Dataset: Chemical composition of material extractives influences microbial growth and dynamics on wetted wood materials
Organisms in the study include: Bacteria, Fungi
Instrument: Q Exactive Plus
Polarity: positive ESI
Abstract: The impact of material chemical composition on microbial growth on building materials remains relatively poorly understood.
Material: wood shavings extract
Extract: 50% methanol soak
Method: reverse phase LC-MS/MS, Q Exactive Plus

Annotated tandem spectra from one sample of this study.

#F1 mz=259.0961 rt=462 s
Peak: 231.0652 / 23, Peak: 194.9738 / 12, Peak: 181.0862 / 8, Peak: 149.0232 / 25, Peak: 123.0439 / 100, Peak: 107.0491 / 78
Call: C15H15O4+; most likely C15H14O4 as [M+H]+. No structure assigned. Confidence 0.91.
Chance of each structure for C15H14O4 [M+H]+: Guibourtinidol, Oc1ccc(C2Oc3cc(O)ccc3CC2O)cc1: 0.25; tetrahydrodaidzein, Oc1ccc(C2COc3cc(O)ccc3C2O)cc1: 0.06; something else: 0.69
Fragment ions: 231.0652 = C13H11O4+ (loss of C2H4); 149.0232 = C8H5O3+; 123.0439 = C7H7O2+; 107.0491 = C7H7O+

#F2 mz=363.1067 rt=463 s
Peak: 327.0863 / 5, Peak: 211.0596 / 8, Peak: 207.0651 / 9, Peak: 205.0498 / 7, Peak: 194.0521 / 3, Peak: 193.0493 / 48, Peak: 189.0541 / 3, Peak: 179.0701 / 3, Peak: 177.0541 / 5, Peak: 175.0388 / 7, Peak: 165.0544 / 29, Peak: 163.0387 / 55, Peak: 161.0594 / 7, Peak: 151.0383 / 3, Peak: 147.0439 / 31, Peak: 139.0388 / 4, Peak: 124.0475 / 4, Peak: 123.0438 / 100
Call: C18H19O8+; most likely C18H18O8 as [M+H]+. No structure assigned. Confidence 0.96.
Chance of each structure for C18H18O8 [M+H]+: O=C(O)CCc1c(O)cc(O)c2c1OC(c1ccc(O)c(O)c1)C(O)C2 (in silico): 0.09; COC(=O)Cc1c(O)cc(O)c2c1OC(c1ccc(O)c(O)c1)C(O)C2: 0.06; something else: 0.85
Fragment ions: 327.0863 = C18H15O6+ (loss of 2 H2O); 211.0596 = C10H11O5+; 207.0651 = C11H11O4+; 205.0498 = C11H9O4+; 193.0493 = C10H9O4+; 177.0541 = C10H9O3+; 175.0388 = C10H7O3+; 165.0544 = C9H9O3+; 163.0387 = C9H7O3+; 161.0594 = C10H9O2+; 147.0439 = C9H7O2+; 123.0438 = C7H7O2+

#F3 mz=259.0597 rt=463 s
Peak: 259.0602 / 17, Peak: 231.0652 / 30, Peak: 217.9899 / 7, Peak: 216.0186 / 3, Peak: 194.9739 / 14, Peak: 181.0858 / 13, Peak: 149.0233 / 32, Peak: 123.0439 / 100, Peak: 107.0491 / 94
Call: The ion is C14H11O5+. Confidence 0.92.
Fragment ions: 259.0602 = C14H11O5+ (precursor); 231.0652 = C13H11O4+ (loss of CO); 149.0233 = C8H5O3+; 123.0439 = C7H7O2+; 107.0491 = C7H7O+

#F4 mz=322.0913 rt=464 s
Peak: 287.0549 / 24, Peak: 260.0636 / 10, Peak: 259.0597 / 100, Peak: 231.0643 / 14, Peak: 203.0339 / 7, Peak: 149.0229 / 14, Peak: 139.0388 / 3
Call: C15H16NO7+; most likely C15H12O7 as [M+NH4]+. No structure assigned. Confidence 0.97.
Chance of each structure for C15H12O7 [M+NH4]+: alphitonin, O=C1c2c(O)cc(O)cc2OC1(O)Cc1ccc(O)c(O)c1: 0.10; something else: 0.90
Fragment ions: 287.0549 = C15H11O6+ (loss of H2O + NH3); 259.0597 = C14H11O5+ (loss of CH5NO2); 231.0643 = C13H11O4+ (loss of C2H5NO3); 203.0339 = C11H7O4+; 149.0229 = C8H5O3+

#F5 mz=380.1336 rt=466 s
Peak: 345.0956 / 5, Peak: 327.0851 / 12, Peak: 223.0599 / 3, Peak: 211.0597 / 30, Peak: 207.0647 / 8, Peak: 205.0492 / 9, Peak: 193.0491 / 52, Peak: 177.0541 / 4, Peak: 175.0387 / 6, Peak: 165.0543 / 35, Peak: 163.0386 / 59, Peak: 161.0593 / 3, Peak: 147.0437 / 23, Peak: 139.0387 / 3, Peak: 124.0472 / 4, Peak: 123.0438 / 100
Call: C18H22NO8+; most likely C18H18O8 as [M+NH4]+. No structure assigned. Likely class: Flavonoids. Confidence 0.99.
Fragment ions: 345.0956 = C18H17O7+ (loss of H2O + NH3); 327.0851 = C18H15O6+ (loss of 2 H2O + NH3); 211.0597 = C10H11O5+; 207.0647 = C11H11O4+; 205.0492 = C11H9O4+; 193.0491 = C10H9O4+; 175.0387 = C10H7O3+; 165.0543 = C9H9O3+; 163.0386 = C9H7O3+; 147.0437 = C9H7O2+; 123.0438 = C7H7O2+

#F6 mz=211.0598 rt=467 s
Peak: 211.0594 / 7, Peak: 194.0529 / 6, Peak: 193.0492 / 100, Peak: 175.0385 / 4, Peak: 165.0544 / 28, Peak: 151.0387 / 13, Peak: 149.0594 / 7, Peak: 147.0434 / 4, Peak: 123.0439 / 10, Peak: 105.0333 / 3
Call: The ion is C10H11O5+. Confidence 1.00. Possibly an in-source product of F5.
Fragment ions: 211.0594 = C10H11O5+ (precursor); 193.0492 = C10H9O4+ (loss of H2O); 165.0544 = C9H9O3+ (loss of CH2O2); 151.0387 = C8H7O3+ (loss of C2H4O2); 149.0594 = C9H9O2+ (loss of CH2O3); 123.0439 = C7H7O2+ (loss of C3H4O3)

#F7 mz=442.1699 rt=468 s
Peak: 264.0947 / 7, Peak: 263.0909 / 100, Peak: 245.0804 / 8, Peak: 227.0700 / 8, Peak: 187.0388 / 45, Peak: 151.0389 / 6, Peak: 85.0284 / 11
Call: C20H28NO10+; most likely C20H24O10 as [M+NH4]+. No structure assigned. Confidence 0.91.
Fragment ions: 263.0909 = C14H15O5+; 245.0804 = C14H13O4+; 227.0700 = C14H11O3+; 187.0388 = C11H7O3+; 151.0389 = C8H7O3+; 85.0284 = C4H5O2+

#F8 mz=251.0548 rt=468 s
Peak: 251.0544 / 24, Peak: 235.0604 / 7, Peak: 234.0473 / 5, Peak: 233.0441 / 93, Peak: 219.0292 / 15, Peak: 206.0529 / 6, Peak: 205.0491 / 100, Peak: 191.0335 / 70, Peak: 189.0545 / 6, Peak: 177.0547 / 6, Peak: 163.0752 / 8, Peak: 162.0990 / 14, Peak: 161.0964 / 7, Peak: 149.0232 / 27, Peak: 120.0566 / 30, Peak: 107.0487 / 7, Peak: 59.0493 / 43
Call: C12H11O6+; most likely C12H10O6 as [M+H]+. No structure assigned. Confidence 0.98.
Fragment ions: 251.0544 = C12H11O6+ (precursor); 233.0441 = C12H9O5+ (loss of H2O); 219.0292 = C11H7O5+ (loss of CH4O); 205.0491 = C11H9O4+ (loss of CH2O2); 191.0335 = C10H7O4+ (loss of C2H4O2); 189.0545 = C11H9O3+ (loss of CH2O3); 177.0547 = C10H9O3+ (loss of C2H2O3); 163.0752 = C10H11O2+ (loss of C2O4); 149.0232 = C8H5O3+; 107.0487 = C7H7O+

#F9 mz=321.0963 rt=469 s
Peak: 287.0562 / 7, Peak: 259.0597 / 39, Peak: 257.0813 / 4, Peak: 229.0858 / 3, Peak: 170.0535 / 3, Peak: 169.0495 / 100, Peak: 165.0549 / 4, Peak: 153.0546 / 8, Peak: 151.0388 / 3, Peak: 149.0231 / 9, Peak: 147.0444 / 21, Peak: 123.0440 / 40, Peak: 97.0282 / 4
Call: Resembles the [M+H]+ spectrum of 2-(2,6-dihydroxyphenyl)-3,5,7-trihydroxy-2,3-dihydrochromen-4-one (O=C1c2c(O)cc(O)cc2OC(c2c(O)cccc2O)C1O, m/z 305.0656); the precursor differs by +CH4. That gives C16H16O7 ([M+H]+). The link is tentative.
Fragment ions: 287.0562 = C15H11O6+ (loss of CH6O); 259.0597 = C14H11O5+ (loss of C2H6O2); 257.0813 = C15H13O4+ (loss of CH2O2 + H2O); 229.0858 = C14H13O3+ (loss of C2H4O4); 169.0495 = C8H9O4+; 165.0549 = C9H9O3+; 153.0546 = C8H9O3+; 151.0388 = C8H7O3+; 149.0231 = C8H5O3+; 123.0440 = C7H7O2+

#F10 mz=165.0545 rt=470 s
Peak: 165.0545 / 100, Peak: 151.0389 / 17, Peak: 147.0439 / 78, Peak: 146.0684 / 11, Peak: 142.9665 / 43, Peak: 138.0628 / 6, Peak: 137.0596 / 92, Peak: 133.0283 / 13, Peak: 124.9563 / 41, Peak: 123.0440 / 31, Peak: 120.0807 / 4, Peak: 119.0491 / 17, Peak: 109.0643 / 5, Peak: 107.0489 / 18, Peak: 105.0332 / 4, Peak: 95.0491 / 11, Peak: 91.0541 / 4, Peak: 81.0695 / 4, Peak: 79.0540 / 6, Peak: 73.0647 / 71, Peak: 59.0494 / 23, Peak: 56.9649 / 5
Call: The ion is C9H9O3+. Confidence 1.00. Possibly an in-source product of F6.
Fragment ions: 165.0545 = C9H9O3+ (precursor); 151.0389 = C8H7O3+ (loss of CH2); 147.0439 = C9H7O2+ (loss of H2O); 137.0596 = C8H9O2+ (loss of CO); 133.0283 = C8H5O2+ (loss of CH4O); 123.0440 = C7H7O2+ (loss of C2H2O); 119.0491 = C8H7O+ (loss of CH2O2); 109.0643 = C7H9O+ (loss of C2O2); 107.0489 = C7H7O+ (loss of C2H2O2); 105.0332 = C7H5O+ (loss of C2H4O2); 95.0491 = C6H7O+ (loss of C3H2O2); 91.0541 = C7H7+ (loss of C2H2O3); 81.0695 = C6H9+ (loss of C3O3); 79.0540 = C6H7+ (loss of C3H2O3)

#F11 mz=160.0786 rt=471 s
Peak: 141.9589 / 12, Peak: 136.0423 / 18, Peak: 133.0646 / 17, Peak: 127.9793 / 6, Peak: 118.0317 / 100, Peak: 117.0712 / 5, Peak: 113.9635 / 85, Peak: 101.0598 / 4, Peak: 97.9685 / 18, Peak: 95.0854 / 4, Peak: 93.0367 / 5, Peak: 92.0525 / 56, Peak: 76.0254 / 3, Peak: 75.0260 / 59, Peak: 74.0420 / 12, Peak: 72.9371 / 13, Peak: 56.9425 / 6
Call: No annotation.

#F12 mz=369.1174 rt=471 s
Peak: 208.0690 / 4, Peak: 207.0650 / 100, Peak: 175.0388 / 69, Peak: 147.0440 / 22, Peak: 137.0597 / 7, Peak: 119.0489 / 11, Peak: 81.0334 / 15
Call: The ion is C17H21O9+. Likely class: Cinnamic acids and derivatives. Confidence 1.00.
Fragment ions: 207.0650 = C11H11O4+; 175.0388 = C10H7O3+; 147.0440 = C9H7O2+; 137.0597 = C8H9O2+; 119.0489 = C8H7O+; 81.0334 = C5H5O+
